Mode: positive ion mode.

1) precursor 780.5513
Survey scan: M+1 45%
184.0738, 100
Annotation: Ion C44H79NO8P+, likely [M+H]+ of C44H78NO8P; structure open. Class: Glycerophospholipids. Observed at 2.0 min.
Fragment ions: 184.0738 C5H15NO4P+

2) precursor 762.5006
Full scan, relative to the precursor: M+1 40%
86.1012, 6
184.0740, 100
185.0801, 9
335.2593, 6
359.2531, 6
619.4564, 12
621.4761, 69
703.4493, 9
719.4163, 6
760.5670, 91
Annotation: Precursor ion composition C43H73NO8P+; no structure assigned. Observed at 2.0 min.
Fragment ions: 184.0740 C5H15NO4P+ | 335.2593 C21H35O3+

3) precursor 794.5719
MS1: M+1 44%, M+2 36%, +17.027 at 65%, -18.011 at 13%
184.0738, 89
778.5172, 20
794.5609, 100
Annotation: Ion C45H81NO8P+, likely [M+H]+ of C45H80NO8P; structure open. Class: Glycerophospholipids. Observed at 1.9 min.
Fragment ions: 184.0738 C5H15NO4P+

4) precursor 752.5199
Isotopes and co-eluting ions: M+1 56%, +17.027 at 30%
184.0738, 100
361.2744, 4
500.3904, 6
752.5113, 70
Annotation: Lipid: PC 34:5 (C42H74NO8P, [M+H]+). Only the total of carbons and double bonds is known. Observed at 2.0 min.
Fragment ions: 184.0738 C5H15NO4P+ | 361.2744 C23H37O3+ | 500.3904 C28H55NO4P+

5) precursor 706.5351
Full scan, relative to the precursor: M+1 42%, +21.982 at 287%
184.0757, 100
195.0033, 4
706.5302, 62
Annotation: Fragments are those of a phosphatidylcholine. Mass fits PC 30:0, C38H76NO8P, as [M+H]+. Observed at 2.1 min.

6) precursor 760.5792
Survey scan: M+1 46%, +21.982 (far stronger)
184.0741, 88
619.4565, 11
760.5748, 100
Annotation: Level 3: PC 34:1 | C42H82NO8P | [M+H]+. Sum composition; the individual chains are not resolved. Observed at 2.0 min.
Fragment ions: 184.0741 C5H15NO4P+

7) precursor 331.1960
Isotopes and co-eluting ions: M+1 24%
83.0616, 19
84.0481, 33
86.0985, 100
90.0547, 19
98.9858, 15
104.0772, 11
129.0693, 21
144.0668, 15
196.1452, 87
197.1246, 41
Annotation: Ion C14H27N4O5+, likely [M+H]+ of C14H26N4O5; structure open. Observed at 2.0 min.
Fragment ions: 83.0616 C4H7N2+ | 86.0985 C5H12N+ | 90.0547 C3H8NO2+ | 129.0693 C10H9+ | 144.0668 C6H10NO3+ loss of C8H17N3O2 | 196.1452 C10H18N3O+ loss of C4H9NO4 | 197.1246 C5H17N4O4+ loss of C9H10O
Structure candidates for C14H26N4O5 [M+H]+, most likely first: Gln-Leu-Ala, CC(C)CC(NC(=O)C(N)CCC(N)=O)C(=O)NC(C)C(=O)O, p=0.19 | not listed, p=0.81

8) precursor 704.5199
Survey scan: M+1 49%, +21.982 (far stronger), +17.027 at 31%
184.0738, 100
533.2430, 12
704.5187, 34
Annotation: Fragments are those of a phosphatidylcholine. Mass fits PC 30:1, C38H74NO8P, as [M+H]+. Sum composition; the individual chains are not resolved. Observed at 2.0 min.
Fragment ions: 184.0738 C5H15NO4P+

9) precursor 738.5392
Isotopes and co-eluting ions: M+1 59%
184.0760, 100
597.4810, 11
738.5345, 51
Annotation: Lipid: PC O-34:5 (C42H76NO7P, [M+H]+). Sum composition; the individual chains are not resolved. Observed at 2.0 min.

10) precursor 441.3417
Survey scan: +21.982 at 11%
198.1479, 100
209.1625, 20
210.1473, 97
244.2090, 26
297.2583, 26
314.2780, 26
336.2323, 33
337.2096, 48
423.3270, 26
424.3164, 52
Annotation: Ion C23H45N4O4+, likely [M+H]+ of C23H44N4O4; structure open. Observed at 2.0 min.
Fragment ions: 209.1625 C7H21N4O3+ | 210.1473 C7H20N3O4+ | 424.3164 C23H42N3O4+ loss of NH3

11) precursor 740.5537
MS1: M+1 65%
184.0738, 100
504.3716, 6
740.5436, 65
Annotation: ether phosphatidylcholine; PC O-34:4; C42H78NO7P; [M+H]+. Observed at 1.9 min.
Fragment ions: 184.0738 C5H15NO4P+

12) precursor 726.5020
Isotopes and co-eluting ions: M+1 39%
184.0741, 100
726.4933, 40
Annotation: PC 32:4, C40H72NO8P, [M+H]+; phosphatidylcholine by its class-specific fragments. Only the total of carbons and double bonds is known. Observed at 2.0 min.
Fragment ions: 184.0741 C5H15NO4P+

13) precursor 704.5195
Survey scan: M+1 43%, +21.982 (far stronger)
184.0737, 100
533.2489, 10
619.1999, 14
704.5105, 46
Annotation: [M+H]+ of PC 30:1, C38H74NO8P (rule-based lipid annotation). Only the total of carbons and double bonds is known. Observed at 2.1 min.
Fragment ions: 184.0737 C5H15NO4P+

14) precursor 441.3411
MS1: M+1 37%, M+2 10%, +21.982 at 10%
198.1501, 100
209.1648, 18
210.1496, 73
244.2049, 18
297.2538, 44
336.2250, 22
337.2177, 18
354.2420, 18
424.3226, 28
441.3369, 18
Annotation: Ion C23H45N4O4+, likely [M+H]+ of C23H44N4O4; structure open. Observed at 2.0 min.
Fragment ions: 198.1501 C11H20NO2+ | 209.1648 C12H21N2O+ | 210.1496 C12H20NO2+ | 244.2049 C12H26N3O2+ loss of C11H19NO2 | 297.2538 C17H33N2O2+ loss of C6H12N2O2 | 354.2420 C18H32N3O4+ loss of C5H13N | 424.3226 C23H42N3O4+ loss of NH3

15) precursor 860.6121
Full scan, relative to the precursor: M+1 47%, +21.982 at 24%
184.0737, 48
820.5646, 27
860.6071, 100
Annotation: Level 3: PC 42:7 | C50H86NO8P | [M+H]+. Only the total of carbons and double bonds is known. Observed at 1.9 min.
Fragment ions: 184.0737 C5H15NO4P+

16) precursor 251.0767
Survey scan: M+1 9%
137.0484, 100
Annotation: Ion C10H11N4O4+, likely [M+H]+ of C10H10N4O4; structure open. Observed at 2.1 min.
Structure candidates for C10H10N4O4 [M+H]+, most likely first: O=c1[nH]cnc2c1ncn2C1OC(CO)=CC1O, p=0.07 | O=c1[nH]cnc2c1ncn2C1C=C(O)C(CO)O1 (in silico), p=0.04 | not listed, p=0.89

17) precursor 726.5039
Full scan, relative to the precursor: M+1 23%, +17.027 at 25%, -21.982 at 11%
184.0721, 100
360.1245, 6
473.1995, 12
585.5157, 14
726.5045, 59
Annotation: Ion formula C38H74NNaO8P+; adduct and structure open. Class: Glycerophospholipids. This ion alone may not settle the call. Observed at 2.0 min.

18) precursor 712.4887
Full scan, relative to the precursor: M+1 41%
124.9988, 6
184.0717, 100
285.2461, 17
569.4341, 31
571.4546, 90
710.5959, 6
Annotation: Ion formula C37H72NNaO8P+; adduct and structure open. Class: Glycerophospholipids. This ion alone may not settle the call. Observed at 2.1 min.
Fragment ions: 285.2461 C17H33O3+

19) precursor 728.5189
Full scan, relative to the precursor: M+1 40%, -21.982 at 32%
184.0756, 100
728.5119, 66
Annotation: Lipid: PC 32:3 (C40H74NO8P, [M+H]+). Only the total of carbons and double bonds is known. Observed at 2.1 min.

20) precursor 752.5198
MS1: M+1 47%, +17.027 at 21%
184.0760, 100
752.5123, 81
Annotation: Lipid: PC 34:5 (C42H74NO8P, [M+H]+). Observed at 2.0 min.

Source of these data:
Source: Haliotis discus hannai
Instrument: ABI Sciex 5600 TripleTOF
Study design: Juvenile Pacific abalone were acclimated at 10 °C or 30 °C for 62 days, then exposed to acute 31 °C heat stress. Hepatopancreas metabolomes were compared before and after heat exposure to study metabolic adaptation to heat.
Treatment: 31 °C acute heat for 3 hours
Material: hepatopancreas
Acclimation: 30 °C for 62 days
Method: positive ion mode, HILIC
Run details: chromatography: HILIC; Acquity UPLC BEH Amide (100 x 2.1mm, 1.7µm)
Project: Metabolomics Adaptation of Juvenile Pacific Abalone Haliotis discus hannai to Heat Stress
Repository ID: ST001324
